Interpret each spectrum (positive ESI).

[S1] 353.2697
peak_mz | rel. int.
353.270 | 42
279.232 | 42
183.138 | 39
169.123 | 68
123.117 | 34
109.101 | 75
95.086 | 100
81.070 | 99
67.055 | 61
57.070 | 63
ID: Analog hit: MG 16:1 | [M+H-H2O]+ | delta +42.0106 | +C2H2O. That gives C21H37O4+. The formula is firmer than the structure. Retention time: 4.1 min.
Peak formulas, by exact mass: 353.270 C21H37O4+ precursor; 279.232 C18H31O2+ (C3H6O2 lost); 183.138 C11H19O2+; 169.123 C10H17O2+; 123.117 C9H15+; 109.101 C8H13+; 95.086 C7H11+; 81.070 C6H9+; 67.055 C5H7+; 57.070 C4H9+

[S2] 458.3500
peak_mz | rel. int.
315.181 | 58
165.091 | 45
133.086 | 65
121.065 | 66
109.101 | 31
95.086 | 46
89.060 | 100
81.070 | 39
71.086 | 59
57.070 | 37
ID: Ion C25H48NO6+, likely [M+NH4]+ of C25H44O6; structure open. Retention time: 4.5 min.
Structure candidates for C25H44O6 [M+NH4]+, most likely first: 15% CCCCCCC(C)(C)c1ccc(OCCOCCOCCOCCOCCO)cc1; 12% CCCCCCCCCc1ccc(OCCOCCOCCOCCOCCO)cc1; 73% not listed
Peak formulas, by exact mass: 315.181 C16H27O6+; 165.091 C10H13O2+; 121.065 C8H9O+; 109.101 C8H13+; 95.086 C7H11+; 81.070 C6H9+; 71.086 C5H11+; 57.070 C4H9+

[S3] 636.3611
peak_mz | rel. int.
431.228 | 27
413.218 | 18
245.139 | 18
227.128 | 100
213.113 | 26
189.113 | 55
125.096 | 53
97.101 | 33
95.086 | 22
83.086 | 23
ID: Ion C30H54NO13+, likely [M+NH4]+ of C30H50O13; structure open. Retention time: 3.3 min.
Peak formulas, by exact mass: 431.228 C21H35O9+; 413.218 C21H33O8+; 245.139 C12H21O5+; 227.128 C12H19O4+; 213.113 C11H17O4+; 189.113 C9H17O4+; 97.101 C7H13+; 95.086 C7H11+; 83.086 C6H11+

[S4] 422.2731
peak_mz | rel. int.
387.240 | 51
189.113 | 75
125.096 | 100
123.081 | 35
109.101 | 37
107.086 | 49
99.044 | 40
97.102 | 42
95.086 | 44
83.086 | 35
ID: Ion C20H40NO8+, likely [M+NH4]+ of C20H36O8; structure open. Retention time: 3.1 min.
Peak formulas, by exact mass: 387.240 C20H35O7+ (H2O + NH3 lost); 189.113 C9H17O4+; 109.101 C8H13+; 107.086 C8H11+; 99.044 C5H7O2+; 97.102 C7H13+; 95.086 C7H11+; 83.086 C6H11+

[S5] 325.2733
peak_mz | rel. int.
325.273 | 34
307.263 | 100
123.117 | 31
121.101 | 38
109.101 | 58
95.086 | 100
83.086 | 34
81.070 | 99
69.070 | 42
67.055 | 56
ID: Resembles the [M+H-H2O]+ spectrum of FA 16:1 (m/z 237.2213); the precursor differs by +C4H8O2. Ion formula C20H37O3+. The scaffold is a hypothesis. Retention time: 4.8 min.
Peak formulas, by exact mass: 325.273 C20H37O3+ precursor; 307.263 C20H35O2+ (H2O lost); 123.117 C9H15+; 109.101 C8H13+; 95.086 C7H11+; 83.086 C6H11+; 81.070 C6H9+; 69.070 C5H9+; 67.055 C5H7+

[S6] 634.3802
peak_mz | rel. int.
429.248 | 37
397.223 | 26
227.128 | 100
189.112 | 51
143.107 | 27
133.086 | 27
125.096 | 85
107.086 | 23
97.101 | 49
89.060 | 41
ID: Ion C31H56NO12+, likely [M+NH4]+ of C31H52O12; structure open. Retention time: 4.0 min.
Peak formulas, by exact mass: 429.248 C22H37O8+; 397.223 C21H33O7+; 227.128 C12H19O4+; 189.112 C9H17O4+; 143.107 C8H15O2+; 133.086 C6H13O3+; 107.086 C8H11+; 97.101 C7H13+; 89.060 C4H9O2+

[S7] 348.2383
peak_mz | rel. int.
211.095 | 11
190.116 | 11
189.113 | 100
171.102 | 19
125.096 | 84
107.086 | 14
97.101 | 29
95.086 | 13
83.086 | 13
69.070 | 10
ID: Ion C17H34NO6+, likely [M+NH4]+ of C17H30O6; structure open. Retention time: 3.5 min.
Peak formulas, by exact mass: 189.113 C9H17O4+; 171.102 C9H15O3+; 107.086 C8H11+; 97.101 C7H13+; 95.086 C7H11+; 83.086 C6H11+; 69.070 C5H9+

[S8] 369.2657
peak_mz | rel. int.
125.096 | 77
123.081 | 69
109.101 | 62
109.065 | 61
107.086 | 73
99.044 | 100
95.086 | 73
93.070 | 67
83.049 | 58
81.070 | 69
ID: Ion C21H37O5+, likely [M+H]+ of C21H36O5; structure open. Retention time: 2.8 min.
Peak formulas, by exact mass: 109.101 C8H13+; 109.065 C7H9O+; 107.086 C8H11+; 99.044 C5H7O2+; 95.086 C7H11+; 93.070 C7H9+; 83.049 C5H7O+; 81.070 C6H9+

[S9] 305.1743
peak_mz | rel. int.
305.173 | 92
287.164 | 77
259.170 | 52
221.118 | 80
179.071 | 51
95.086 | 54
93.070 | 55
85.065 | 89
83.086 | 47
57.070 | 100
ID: Tentative composition C18H25O4+. Retention time: 3.6 min.
Peak formulas, by exact mass: 305.173 C18H25O4+ precursor; 287.164 C18H23O3+ (H2O lost); 259.170 C17H23O2+ (CH2O2 lost); 221.118 C13H17O3+ (C5H8O lost); 179.071 C10H11O3+; 95.086 C7H11+; 93.070 C7H9+; 85.065 C5H9O+; 83.086 C6H11+; 57.070 C4H9+

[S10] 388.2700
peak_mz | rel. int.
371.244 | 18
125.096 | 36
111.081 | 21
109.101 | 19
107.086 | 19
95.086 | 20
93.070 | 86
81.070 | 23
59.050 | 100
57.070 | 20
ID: Ion C20H38NO6+, likely [M+NH4]+ of C20H34O6; structure open. Retention time: 3.9 min.
Peak formulas, by exact mass: 371.244 C20H35O6+ (NH3 lost); 111.081 C7H11O+; 109.101 C8H13+; 107.086 C8H11+; 95.086 C7H11+; 93.070 C7H9+; 81.070 C6H9+; 59.050 C3H7O+; 57.070 C4H9+

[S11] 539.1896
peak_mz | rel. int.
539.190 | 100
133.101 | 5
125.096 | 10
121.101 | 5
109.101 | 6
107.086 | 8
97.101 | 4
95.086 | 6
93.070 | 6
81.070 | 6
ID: Ion C27H32NaO10+, likely [M+Na]+ of C27H32O10; structure open. Class: Benzene and substituted derivatives. Another ion of the same compound would help confirm this. Retention time: 4.0 min.
Peak formulas, by exact mass: 539.190 C27H32NaO10+ precursor; 133.101 C10H13+; 109.101 C8H13+; 107.086 C8H11+; 97.101 C7H13+; 95.086 C7H11+; 93.070 C7H9+; 81.070 C6H9+

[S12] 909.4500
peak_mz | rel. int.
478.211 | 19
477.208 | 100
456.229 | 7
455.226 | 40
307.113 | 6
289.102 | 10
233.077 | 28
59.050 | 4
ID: No confident match or formula. Retention time: 3.0 min.

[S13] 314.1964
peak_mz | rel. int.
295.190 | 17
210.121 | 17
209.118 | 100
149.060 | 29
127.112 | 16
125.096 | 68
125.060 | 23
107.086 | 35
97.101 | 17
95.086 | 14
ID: Ion formula C16H28NO5+; adduct and structure open. Another ion of the same compound would help confirm this. Retention time: 2.8 min.
Peak formulas, by exact mass: 209.118 C12H17O3+; 149.060 C9H9O2+; 127.112 C8H15O+; 125.060 C7H9O2+; 107.086 C8H11+; 97.101 C7H13+; 95.086 C7H11+

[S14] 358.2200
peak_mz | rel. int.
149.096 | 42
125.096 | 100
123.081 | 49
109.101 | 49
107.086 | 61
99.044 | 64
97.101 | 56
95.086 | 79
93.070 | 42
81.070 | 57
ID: Ion C18H32NO6+, likely [M+NH4]+ of C18H28O6; structure open. Retention time: 3.0 min.
Peak formulas, by exact mass: 149.096 C10H13O+; 109.101 C8H13+; 107.086 C8H11+; 99.044 C5H7O2+; 97.101 C7H13+; 95.086 C7H11+; 93.070 C7H9+; 81.070 C6H9+

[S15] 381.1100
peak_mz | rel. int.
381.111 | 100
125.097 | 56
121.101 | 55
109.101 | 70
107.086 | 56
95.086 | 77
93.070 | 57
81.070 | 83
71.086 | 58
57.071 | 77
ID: Level 4: C20H22O5 | [M+K]+. Retention time: 4.2 min.
Peak formulas, by exact mass: 381.111 C20H22KO5+ precursor; 109.101 C8H13+; 107.086 C8H11+; 95.086 C7H11+; 93.070 C7H9+; 81.070 C6H9+; 71.086 C5H11+; 57.071 C4H9+

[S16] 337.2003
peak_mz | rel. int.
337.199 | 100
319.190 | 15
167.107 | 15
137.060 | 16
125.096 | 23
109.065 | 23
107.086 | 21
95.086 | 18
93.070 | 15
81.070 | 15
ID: Unknown. Retention time: 3.2 min.

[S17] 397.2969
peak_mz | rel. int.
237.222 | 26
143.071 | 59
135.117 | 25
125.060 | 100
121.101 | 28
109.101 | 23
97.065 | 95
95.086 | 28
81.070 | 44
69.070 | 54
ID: Tentative composition C23H41O5+. Retention time: 4.1 min.
Peak formulas, by exact mass: 237.222 C16H29O+; 143.071 C7H11O3+; 135.117 C10H15+; 125.060 C7H9O2+; 109.101 C8H13+; 97.065 C6H9O+; 95.086 C7H11+; 81.070 C6H9+; 69.070 C5H9+

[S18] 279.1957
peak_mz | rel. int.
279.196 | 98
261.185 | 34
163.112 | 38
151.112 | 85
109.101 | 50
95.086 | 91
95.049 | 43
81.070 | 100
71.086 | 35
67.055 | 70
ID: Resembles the [M+H]+ spectrum of FA 18:3;O (m/z 295.2268); the precursor differs by -CH4. Ion C17H27O3+, neutral C17H26O3. The scaffold is a hypothesis. Retention time: 3.3 min.
Peak formulas, by exact mass: 279.196 C17H27O3+ precursor; 261.185 C17H25O2+ (H2O lost); 163.112 C11H15O+; 151.112 C10H15O+; 109.101 C8H13+; 95.086 C7H11+; 95.049 C6H7O+; 81.070 C6H9+; 71.086 C5H11+; 67.055 C5H7+

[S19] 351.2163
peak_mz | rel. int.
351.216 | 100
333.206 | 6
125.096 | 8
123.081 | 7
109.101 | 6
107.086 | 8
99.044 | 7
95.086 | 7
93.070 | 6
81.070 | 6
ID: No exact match. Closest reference: FA 18:3;O2 ([M+H-H2O]+ 293.2111), shifted by +58.0055 (+C2H2O2). Ion formula C20H31O5+. Treat the relationship as a lead only. Retention time: 3.2 min.
Peak formulas, by exact mass: 351.216 C20H31O5+ precursor; 333.206 C20H29O4+ (H2O lost); 109.101 C8H13+; 107.086 C8H11+; 95.086 C7H11+; 93.070 C7H9+; 81.070 C6H9+

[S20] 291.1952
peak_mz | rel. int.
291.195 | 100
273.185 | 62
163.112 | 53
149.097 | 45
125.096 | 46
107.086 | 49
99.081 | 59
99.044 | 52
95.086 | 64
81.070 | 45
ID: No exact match. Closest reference: Isopetasol, CC(C)=C1CC2(C)C(=CC1=O)CCC(O)C2C ([M+H]+ 235.1693), shifted by +56.0262 (+C3H4O). So [M+H]+ of C18H26O3. Treat the relationship as a lead only. Retention time: 2.9 min.
Peak formulas, by exact mass: 291.195 C18H27O3+ precursor; 273.185 C18H25O2+ (H2O lost); 163.112 C11H15O+; 149.097 C10H13O+; 107.086 C8H11+; 99.044 C5H7O2+; 95.086 C7H11+; 81.070 C6H9+

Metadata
Species: Homo sapiens
Acquired on: Q Exactive
Method: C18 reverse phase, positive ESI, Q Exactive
Material: arm skin swab
Extract: ethanol-water (9:1)
Time: day 2
Tags: SEED, untargeted metabolomics, fecal
Repository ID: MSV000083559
